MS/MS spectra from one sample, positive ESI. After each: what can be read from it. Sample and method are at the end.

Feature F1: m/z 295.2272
- vs (> 50 %): 295.2274 [C18H31O3+ (precursor)]
- s (20–50 %): 67.0551 [C5H7+]; 71.0864 [C5H11+]; 81.0706 [C6H9+]; 93.0706 [C7H9+]; 95.0863 [C7H11+]; 97.1019 [C7H13+]; 99.0811 [C6H11O+]; 277.2170 [C18H29O2+ loss of H2O]
- m (5–20 %): 109.1018 [C8H13+]
Ion formula C18H31O3+; adduct and structure open. Estimated probability 1.00. Eluted at 18.2 min.

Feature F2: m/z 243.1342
- vs (> 50 %): 243.1348 [C11H19N2O4+ (precursor)]
- s (20–50 %): 102.0919 [C5H12NO+]; 207.1127; 225.1245 [C11H17N2O3+ loss of H2O]
- m (5–20 %): 81.0341 [C5H5O+]; 81.0705 [C6H9+]; 123.1172 [C9H15+]; 189.1030 [C11H13N2O+ loss of 3 H2O]; 225.0910; 226.1800
Ion formula C11H19N2O4+; adduct and structure open. Estimated probability 0.98. Eluted at 18.2 min.

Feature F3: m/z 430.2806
- vs (> 50 %): 134.0453 [C4H8NO4+]
- s (20–50 %): 67.0549 [C5H7+]; 74.0244 [C2H4NO2+]; 81.0704 [C6H9+]; 88.0400 [C3H6NO2+]; 279.2331 [C18H31O2+]
- m (5–20 %): 95.0860 [C7H11+]; 116.0343 [C4H6NO3+]; 394.2592; 412.2694
C22H40NO7+; most likely C22H39NO7 as [M+H]+. No structure assigned. Estimated probability 0.98. Eluted at 18.3 min.

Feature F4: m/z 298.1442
- vs (> 50 %): 105.0342 [C7H5O+]; 117.0706 [C9H9+]; 238.1235 [C16H16NO+ loss of C2H4O2]
- s (20–50 %): 239.1264
- m (5–20 %): 106.0376; 118.0735; 122.0606 [C7H8NO+]; 130.9388; 187.0018; 256.1342 [C16H18NO2+ loss of C2H2O]
C18H20NO3+; most likely C18H19NO3 as [M+H]+. No structure assigned. Likely class: Benzene and substituted derivatives. Estimated probability 0.99. Eluted at 18.3 min.
Structure candidates for C18H19NO3 [M+H]+, most likely first: [(2S)-2-benzamido-3-phenylpropyl] acetate, CC(=O)OCC(Cc1ccccc1)NC(=O)c1ccccc1 (in silico) 22%; other 78%

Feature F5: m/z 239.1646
- vs (> 50 %): 89.0605; 95.0498 [C6H7O+]; 221.1539 [C14H21O2+ loss of H2O]; 239.1654 [C14H23O3+ (precursor)]
- s (20–50 %): 81.0706 [C6H9+]; 95.0863 [C7H11+]; 97.0655 [C6H9O+]; 133.0864
- m (5–20 %): 71.0499 [C4H7O+]; 93.0705 [C7H9+]
Ion formula C14H23O3+; adduct and structure open. Estimated probability 1.00. Eluted at 18.3 min.

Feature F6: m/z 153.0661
- vs (> 50 %): 108.0451 [C6H6NO+ loss of CH3NO]; 126.0555 [C6H8NO2+ loss of HCN]
- s (20–50 %): 125.0715 [C6H9N2O+ loss of CO]; 136.0761; 153.0655 [C7H9N2O2+ (precursor)]
- m (5–20 %): 59.0738; 80.0502 [C5H6N+ loss of C2H3NO2]; 98.0607 [C5H8NO+ loss of C2HNO]; 135.0557 [C7H7N2O+ loss of H2O]; 135.0920
Ion formula C7H9N2O2+; adduct and structure open. Estimated probability 0.99. Eluted at 18.3 min.

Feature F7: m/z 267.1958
- vs (> 50 %): 69.0707 [C5H9+]
- s (20–50 %): 67.0551 [C5H7+]; 73.0293 [C3H5O2+]; 81.0707 [C6H9+]; 89.0601; 93.0706 [C7H9+]; 109.1019 [C8H13+]; 131.0497 [C9H7O+]; 249.1863 [C16H25O2+ loss of H2O]; 267.1961 [C16H27O3+ (precursor)]
Ion formula C16H27O3+; adduct and structure open. Estimated probability 1.00. Eluted at 18.3 min.

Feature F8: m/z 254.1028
- vs (> 50 %): 69.0706 [C5H9+]; 95.0862 [C7H11+]; 254.1023 [C12H16NO5+ (precursor)]
- s (20–50 %): 81.0342 [C5H5O+]; 85.0291 [C4H5O2+]; 91.0548 [C7H7+]; 93.0705 [C7H9+]; 98.9847; 163.0604 [C6H11O5+ loss of C6H5N]; 237.1242
Best ion formula, uncertain: C12H16NO5+. Estimated probability 0.80. Eluted at 18.3 min.

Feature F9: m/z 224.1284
- vs (> 50 %): 93.0706 [C7H9+]; 224.1287 [C12H18NO3+ (precursor)]
- s (20–50 %): 100.1128 [C6H14N+]; 121.0654 [C8H9O+]; 165.0551 [C9H9O3+ loss of C3H9N]
- m (5–20 %): 58.0661 [C3H8N+]; 79.0550 [C6H7+]; 83.0863 [C6H11+]; 91.0549 [C7H7+]; 143.1185
Ion formula C12H18NO3+; adduct and structure open. Estimated probability 1.00. Eluted at 18.4 min.
Structure candidates for C12H18NO3 [M]+, most likely first: tyrosine betaine, C[N+](C)(C)C(Cc1ccc(O)cc1)C(=O)O 10%; C[N+](C)(C)CC(OC(=O)O)c1ccccc1 (in silico) 5%; other 85%

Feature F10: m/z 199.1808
- vs (> 50 %): 74.0972 [C4H12N+]
- s (20–50 %): 100.0764 [C5H10NO+ loss of C6H13N]; 199.1810 [C11H23N2O+ (precursor)]
- m (5–20 %): 72.0452 [C3H6NO+]; 83.0863 [C6H11+]; 163.0872
- w (≤ 5 %): 75.1007; 121.0765; 181.0975
C11H23N2O+; most likely C11H22N2O as [M+H]+. No structure assigned. Likely class: Organic carbonic acids and derivatives. Estimated probability 0.98. Eluted at 18.5 min.
Structure candidates for C11H22N2O [M+H]+, most likely first: 3-cyclohexyl-1,1-diethylurea, CCN(CC)C(=O)NC1CCCCC1 17%; 3-(cyclopentylmethyl)-1,1-diethylurea, CCN(CC)C(=O)NCC1CCCC1 5%; other 78%

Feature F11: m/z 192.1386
- vs (> 50 %): 133.0653 [C9H9O+ loss of C3H9N]; 192.1388 [C12H18NO+ (precursor)]
- s (20–50 %): 105.0706 [C8H9+ loss of C4H9NO]; 119.0497 [C8H7O+ loss of C4H11N]
- m (5–20 %): 58.0660 [C3H8N+]; 122.0967 [C8H12N+ loss of C4H6O]; 128.0199; 133.1018 [C10H13+ loss of C2H5NO]; 134.0687; 175.0874
Ion formula C12H18NO+; adduct and structure open. Estimated probability 0.99. Eluted at 18.5 min.

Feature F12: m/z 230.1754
- vs (> 50 %): 57.0708 [C4H9+]; 86.0606 [C4H8NO+]; 98.0607 [C5H8NO+]; 213.0680
- s (20–50 %): 194.0811
- m (5–20 %): 69.0343 [C4H5O+]; 109.1013 [C8H13+]; 119.0860 [C9H11+]; 185.0713; 212.0926
Ion formula C12H24NO3+; adduct and structure open. Estimated probability 0.98. Eluted at 18.5 min.

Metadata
Organism or sample type: Cyrtopodium glutiniferum
Instrument: Q Exactive Plus
Study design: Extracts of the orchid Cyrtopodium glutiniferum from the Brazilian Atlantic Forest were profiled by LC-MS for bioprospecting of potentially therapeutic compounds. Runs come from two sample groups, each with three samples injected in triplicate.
Preparation in this study: Orchid extracts analysed on a Q Exactive Plus mass spectrometer.
Dataset: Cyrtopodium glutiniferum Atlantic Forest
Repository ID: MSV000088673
